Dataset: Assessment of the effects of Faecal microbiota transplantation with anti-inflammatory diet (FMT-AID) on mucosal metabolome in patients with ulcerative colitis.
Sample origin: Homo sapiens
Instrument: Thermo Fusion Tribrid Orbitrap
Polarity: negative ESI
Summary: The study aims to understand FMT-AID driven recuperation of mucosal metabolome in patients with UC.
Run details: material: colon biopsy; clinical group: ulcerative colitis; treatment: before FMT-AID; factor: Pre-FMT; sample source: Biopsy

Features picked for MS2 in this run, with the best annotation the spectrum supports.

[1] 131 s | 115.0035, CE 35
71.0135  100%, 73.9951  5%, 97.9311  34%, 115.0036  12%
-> Composition C4H3O4-; not identified further. May be an in-source fragment.
Peak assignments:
71.0135 C3H3O2- loss of CO2
115.0036 C4H3O4- precursor

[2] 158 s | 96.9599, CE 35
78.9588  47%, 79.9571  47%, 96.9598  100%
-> Composition HO4S-; not identified further. May be an in-source fragment.

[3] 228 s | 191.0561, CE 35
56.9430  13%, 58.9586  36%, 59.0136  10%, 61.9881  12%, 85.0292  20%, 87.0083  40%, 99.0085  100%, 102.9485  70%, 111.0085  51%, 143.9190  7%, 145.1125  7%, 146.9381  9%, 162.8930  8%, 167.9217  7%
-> Composition C7H11O6-; not identified further.
Peak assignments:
59.0136 C2H3O2-
85.0292 C4H5O2-
87.0083 C3H3O3-
99.0085 C4H3O3- loss of C3H8O3
111.0085 C5H3O3- loss of C2H8O3

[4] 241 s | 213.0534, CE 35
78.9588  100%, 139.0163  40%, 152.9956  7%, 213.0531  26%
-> Composition C6H14O6P-; not identified further.
Peak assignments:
78.9588 O3P-
139.0163 C3H8O4P- loss of C3H6O2
152.9956 C3H6O5P- loss of C3H8O
213.0531 C6H14O6P- precursor

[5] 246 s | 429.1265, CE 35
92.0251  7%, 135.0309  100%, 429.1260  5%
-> Ion C16H21N4O10-, likely [M-H]- of C16H22N4O10; structure open. Class: Purine nucleosides.
Peak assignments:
92.0251 C4H2N3-
135.0309 C5H3N4O-
429.1260 C16H21N4O10- precursor
Chance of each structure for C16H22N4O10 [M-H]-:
O=c1[nH]cnc2c1ncn2C1OC(CO)C(OC2OC(CO)C(O)C(O)C2O)C1O (0.10)
none of these (0.90)

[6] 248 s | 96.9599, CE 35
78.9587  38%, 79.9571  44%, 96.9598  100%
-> Composition HO4S-; not identified further. May be an in-source fragment.

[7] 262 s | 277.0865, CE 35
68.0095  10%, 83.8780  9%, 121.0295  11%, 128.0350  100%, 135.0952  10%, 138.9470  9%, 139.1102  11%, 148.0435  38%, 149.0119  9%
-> Composition C10H17N2O5S-; not identified further. Class: Carboxylic acids and derivatives.
Peak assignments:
121.0295 C7H5O2-
128.0350 C5H6NO3-
148.0435 C5H10NO2S-

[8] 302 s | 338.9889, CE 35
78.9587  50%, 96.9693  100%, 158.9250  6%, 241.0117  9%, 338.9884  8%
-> Level 2: Fosfructose | C6H14O12P2 | [M-H]- | O=P(O)(O)OCC1OC(O)(COP(=O)(O)O)C(O)C1O Alternative with the same formula: Fructose 1,6-biphosphate (O=C(C(O)COP(=O)(O)O)C(O)C(O)COP(=O)(O)O). Belongs to Organic oxygen compounds / Organooxygen compounds.
Peak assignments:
78.9587 O3P-
96.9693 H2O4P-
241.0117 C6H10O8P- loss of H3PO4
338.9884 C6H13O12P2- precursor

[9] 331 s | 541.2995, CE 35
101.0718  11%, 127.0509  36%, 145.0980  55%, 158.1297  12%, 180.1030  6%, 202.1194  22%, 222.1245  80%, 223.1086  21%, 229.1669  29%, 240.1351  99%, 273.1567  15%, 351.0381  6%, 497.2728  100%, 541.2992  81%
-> Ion C24H41N6O8-, likely [M-H]- of C24H42N6O8; structure open. Class: Polypeptides.
Peak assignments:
101.0718 C4H9N2O-
127.0509 C5H7N2O2-
145.0980 C6H13N2O2-
158.1297 C7H16N3O-
180.1030 C10H14NO2-
202.1194 C8H16N3O3-
222.1245 C11H16N3O2-
223.1086 C11H15N2O3-
229.1669 C10H21N4O2-
240.1351 C11H18N3O3-
273.1567 C11H21N4O4-
497.2728 C22H37N6O7- loss of C2H4O
541.2992 C24H41N6O8- precursor

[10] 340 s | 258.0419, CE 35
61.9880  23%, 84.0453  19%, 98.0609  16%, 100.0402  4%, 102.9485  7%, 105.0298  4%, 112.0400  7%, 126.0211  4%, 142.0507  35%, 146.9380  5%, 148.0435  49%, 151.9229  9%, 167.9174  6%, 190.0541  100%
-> Composition C8H13NNaO5S-; not identified further. Class: Carboxylic acids and derivatives. This ion alone may not settle the call.
Peak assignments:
84.0453 C4H6NO-
98.0609 C5H8NO-
100.0402 C4H6NO2-
112.0400 C5H6NO2-
142.0507 C6H8NO3-
148.0435 C5H10NO2S-
190.0541 C7H12NO3S- loss of CHNaO2

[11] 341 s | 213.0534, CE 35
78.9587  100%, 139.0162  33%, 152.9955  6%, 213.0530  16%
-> Composition C6H14O6P-; not identified further.
Peak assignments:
78.9587 O3P-
139.0162 C3H8O4P- loss of C3H6O2
152.9955 C3H6O5P- loss of C3H8O
213.0530 C6H14O6P- precursor

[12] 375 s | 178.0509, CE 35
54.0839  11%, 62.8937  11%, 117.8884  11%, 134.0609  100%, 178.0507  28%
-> Ion C9H8NO3-, likely [M-H]- of C9H9NO3; structure open.
Peak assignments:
134.0609 C8H8NO- loss of CO2
178.0507 C9H8NO3- precursor
Chance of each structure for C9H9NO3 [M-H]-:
4-Acetamidobenzoic acid, CC(=O)Nc1ccc(C(=O)O)cc1 (0.27)
Hippuric acid, O=C(O)CNC(=O)c1ccccc1 (0.04)
none of these (0.69)

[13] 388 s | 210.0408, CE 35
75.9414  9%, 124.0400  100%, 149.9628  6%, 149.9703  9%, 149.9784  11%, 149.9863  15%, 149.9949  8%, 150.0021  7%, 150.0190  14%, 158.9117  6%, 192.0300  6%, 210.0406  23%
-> Composition C9H8NO5-; not identified further. Class: Benzene and substituted derivatives.
Peak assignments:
124.0400 C6H6NO2- loss of C3H2O3
150.0190 C7H4NO3- loss of C2H4O2
192.0300 C9H6NO4- loss of H2O
210.0406 C9H8NO5- precursor

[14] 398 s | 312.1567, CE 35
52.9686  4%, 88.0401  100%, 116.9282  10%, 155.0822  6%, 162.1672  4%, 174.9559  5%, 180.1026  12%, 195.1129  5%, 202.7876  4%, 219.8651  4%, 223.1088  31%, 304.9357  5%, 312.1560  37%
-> Composition C14H22N3O5-; not identified further.
Peak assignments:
88.0401 C3H6NO2-
155.0822 C7H11N2O2-
180.1026 C10H14NO2-
195.1129 C10H15N2O2-
223.1088 C11H15N2O3- loss of C3H7NO2
312.1560 C14H22N3O5- precursor

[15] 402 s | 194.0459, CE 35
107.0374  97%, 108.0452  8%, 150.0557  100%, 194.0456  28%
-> Composition C9H8NO4-; not identified further. Class: Benzene and substituted derivatives.
Peak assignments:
107.0374 C6H5NO-•
108.0452 C6H6NO- loss of C3H2O3
150.0557 C8H8NO2- loss of CO2
194.0456 C9H8NO4- precursor

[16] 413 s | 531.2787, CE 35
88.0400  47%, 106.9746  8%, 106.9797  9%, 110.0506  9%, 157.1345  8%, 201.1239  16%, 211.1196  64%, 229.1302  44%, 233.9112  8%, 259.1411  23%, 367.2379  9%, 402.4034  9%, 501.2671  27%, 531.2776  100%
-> Ion C22H39N6O9-, likely [M-H]- of C22H40N6O9; structure open.
Peak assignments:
88.0400 C3H6NO2-
157.1345 C8H17N2O-
201.1239 C9H17N2O3-
211.1196 C9H15N4O2-
229.1302 C9H17N4O3-
259.1411 C10H19N4O4-
367.2379 C21H29N5O-•
501.2671 C21H37N6O8- loss of CH2O
531.2776 C22H39N6O9- precursor

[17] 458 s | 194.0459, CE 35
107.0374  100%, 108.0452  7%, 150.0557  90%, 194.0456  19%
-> Composition C9H8NO4-; not identified further. Class: Benzene and substituted derivatives.
Peak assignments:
107.0374 C6H5NO-•
108.0452 C6H6NO- loss of C3H2O3
150.0557 C8H8NO2- loss of CO2
194.0456 C9H8NO4- precursor

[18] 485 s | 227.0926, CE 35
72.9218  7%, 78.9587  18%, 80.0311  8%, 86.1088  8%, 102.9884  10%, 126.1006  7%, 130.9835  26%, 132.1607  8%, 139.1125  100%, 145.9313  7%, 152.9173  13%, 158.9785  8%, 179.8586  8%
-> Ion C11H15O5-, likely [M-H]- of C11H16O5; structure open.
Peak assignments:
139.1125 C9H15O- loss of C2O4

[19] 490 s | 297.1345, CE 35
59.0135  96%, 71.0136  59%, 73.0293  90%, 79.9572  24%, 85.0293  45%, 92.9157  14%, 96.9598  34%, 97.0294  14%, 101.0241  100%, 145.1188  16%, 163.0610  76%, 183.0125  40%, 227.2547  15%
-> Composition C15H21O6-; not identified further.
Peak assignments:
59.0135 C2H3O2-
71.0136 C3H3O2-
73.0293 C3H5O2-
85.0293 C4H5O2-
97.0294 C5H5O2-
101.0241 C4H5O3-
163.0610 C6H11O5-

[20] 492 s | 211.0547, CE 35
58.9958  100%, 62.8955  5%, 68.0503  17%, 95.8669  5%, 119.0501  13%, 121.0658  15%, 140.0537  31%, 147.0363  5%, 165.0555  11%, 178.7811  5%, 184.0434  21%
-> Ion C9H11N2O2S-, likely [M-H]- of C9H12N2O2S; structure open. Class: Carboxylic acids and derivatives.
Peak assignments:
58.9958 C2H3S-
68.0503 C4H6N-
119.0501 C8H7O- loss of CH4N2OS
121.0658 C8H9O- loss of CH2N2OS
140.0537 C7H10NS- loss of C2HNO2
184.0434 C8H10NO2S- loss of HCN

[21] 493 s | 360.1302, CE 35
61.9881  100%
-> Composition C15H22NO9-; not identified further.

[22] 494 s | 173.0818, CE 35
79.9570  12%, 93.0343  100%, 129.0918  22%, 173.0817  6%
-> Composition C8H13O4-; not identified further.
Peak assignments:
93.0343 C6H5O- loss of C2H8O3
129.0918 C7H13O2- loss of CO2
173.0817 C8H13O4- precursor

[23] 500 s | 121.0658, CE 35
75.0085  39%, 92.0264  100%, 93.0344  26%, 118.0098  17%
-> Composition C8H9O-; not identified further.
Peak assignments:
92.0264 C6H4O-•
93.0344 C6H5O- loss of C2H4

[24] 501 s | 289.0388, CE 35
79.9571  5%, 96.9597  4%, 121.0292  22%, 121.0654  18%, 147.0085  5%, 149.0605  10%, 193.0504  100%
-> The ion is best explained as C11H13O7S-.
Peak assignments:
96.9597 HO4S-
121.0292 C7H5O2-
121.0654 C8H9O-
149.0605 C9H9O2-
193.0504 C10H9O4- loss of CH4O3S

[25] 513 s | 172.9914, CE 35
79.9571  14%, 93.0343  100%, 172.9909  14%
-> [M-H]- of C6H6O4S: Phenylsulfate, O=S(=O)(O)Oc1ccccc1. Class: Organic sulfuric acids and derivatives.
Peak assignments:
93.0343 C6H5O- (piece *Oc1ccccc1)
172.9909 C6H5O4S- precursor
Chance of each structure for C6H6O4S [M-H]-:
Phenylsulfate, O=S(=O)(O)Oc1ccccc1 (0.93)
none of these (0.07)

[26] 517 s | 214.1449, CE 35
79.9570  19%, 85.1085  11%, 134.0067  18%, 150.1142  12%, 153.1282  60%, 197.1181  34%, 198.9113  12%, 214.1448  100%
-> Ion C11H20NO3-, likely [M-H]- of C11H21NO3; structure open.
Peak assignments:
150.1142 C6H16NO3- loss of C5H4
153.1282 C10H17O- loss of CH3NO2
197.1181 C11H17O3- loss of NH3
214.1448 C11H20NO3- precursor
Chance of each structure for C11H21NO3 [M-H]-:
11-amino-11-oxoundecanoic acid, NC(=O)CCCCCCCCCC(=O)O (in silico) (0.09)
2-amino-10-oxoundecanoic acid, CC(=O)CCCCCCCC(N)C(=O)O (0.03)
none of these (0.88)

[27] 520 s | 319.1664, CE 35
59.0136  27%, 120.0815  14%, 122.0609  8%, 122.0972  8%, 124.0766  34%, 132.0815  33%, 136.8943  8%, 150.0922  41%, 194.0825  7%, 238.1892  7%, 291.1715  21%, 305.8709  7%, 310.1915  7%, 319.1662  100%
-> Ion C17H23N2O4-, likely [M-H]- of C17H24N2O4; structure open.
Peak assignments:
59.0136 C2H3O2-
120.0815 C8H10N-
122.0609 C7H8NO-
122.0972 C8H12N-
124.0766 C7H10NO-
132.0815 C9H10N-
150.0922 C9H12NO-
194.0825 C10H12NO3-
291.1715 C16H23N2O3- loss of CO
319.1662 C17H23N2O4- precursor
Chance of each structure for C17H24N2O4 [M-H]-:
N,1-dicyclohexyl-2,4,5-trioxopyrrolidine-3-carboxamide, O=C(NC1CCCCC1)C1C(=O)C(=O)N(C2CCCCC2)C1=O (0.17)
none of these (0.83)

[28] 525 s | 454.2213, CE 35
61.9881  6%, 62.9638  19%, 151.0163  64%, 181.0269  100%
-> The ion is best explained as C19H37NO9P-.
Peak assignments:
151.0163 C4H8O4P-
181.0269 C5H10O5P-

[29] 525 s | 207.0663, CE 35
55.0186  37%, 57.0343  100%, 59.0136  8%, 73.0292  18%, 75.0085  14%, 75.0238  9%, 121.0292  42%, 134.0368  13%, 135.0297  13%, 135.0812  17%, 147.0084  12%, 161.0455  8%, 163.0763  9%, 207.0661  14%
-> Composition C11H11O4-; not identified further. Class: Benzene and substituted derivatives.
Peak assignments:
55.0186 C3H3O-
57.0343 C3H5O-
59.0136 C2H3O2-
73.0292 C3H5O2-
75.0085 C2H3O3-
121.0292 C7H5O2- loss of C4H6O2
134.0368 C8H6O2-•
135.0812 C9H11O- loss of C2O3
163.0763 C10H11O2- loss of CO2
207.0661 C11H11O4- precursor

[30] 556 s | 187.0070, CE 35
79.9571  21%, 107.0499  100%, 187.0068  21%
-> Composition C7H7O4S-; not identified further. Class: Organic sulfuric acids and derivatives.
Peak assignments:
107.0499 C7H7O- loss of SO3
187.0068 C7H7O4S- precursor

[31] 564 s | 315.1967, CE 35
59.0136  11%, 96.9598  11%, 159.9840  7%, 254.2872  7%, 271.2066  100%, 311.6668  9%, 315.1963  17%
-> Ion C20H27O3-, likely [M-H]- of C20H28O3; structure open.
Peak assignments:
59.0136 C2H3O2-
271.2066 C19H27O- loss of CO2
315.1963 C20H27O3- precursor
Chance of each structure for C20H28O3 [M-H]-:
CCCCC=CC=CC1=C(C=CCCCCC(=O)O)CCC1=O (0.15)
CCCCCCC=CC1C=CC(=O)C1=CC=CCCCC(=O)O (0.10)
none of these (0.75)

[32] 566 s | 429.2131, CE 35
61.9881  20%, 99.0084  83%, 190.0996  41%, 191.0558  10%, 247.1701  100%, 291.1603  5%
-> Best ion formula, uncertain: C21H33O9-.
Peak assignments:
99.0084 C4H3O3-
190.0996 C12H14O2-•
191.0558 C7H11O6-
247.1701 C16H23O2-
291.1603 C17H23O4-

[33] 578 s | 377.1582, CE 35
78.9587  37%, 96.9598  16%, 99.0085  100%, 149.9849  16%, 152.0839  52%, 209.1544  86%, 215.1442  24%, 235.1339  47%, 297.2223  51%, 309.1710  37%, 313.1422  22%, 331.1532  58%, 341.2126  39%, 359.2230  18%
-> Composition C18H26NaO7-; not identified further. This ion alone may not settle the call.
Peak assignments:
99.0085 C4H3O3-
152.0839 C9H12O2-•
209.1544 C13H21O2-
215.1442 C15H19O-
235.1339 C14H19O3-
309.1710 C17H25O5- loss of CHNaO2
313.1422 C17H22NaO4- loss of CH2O2 + H2O
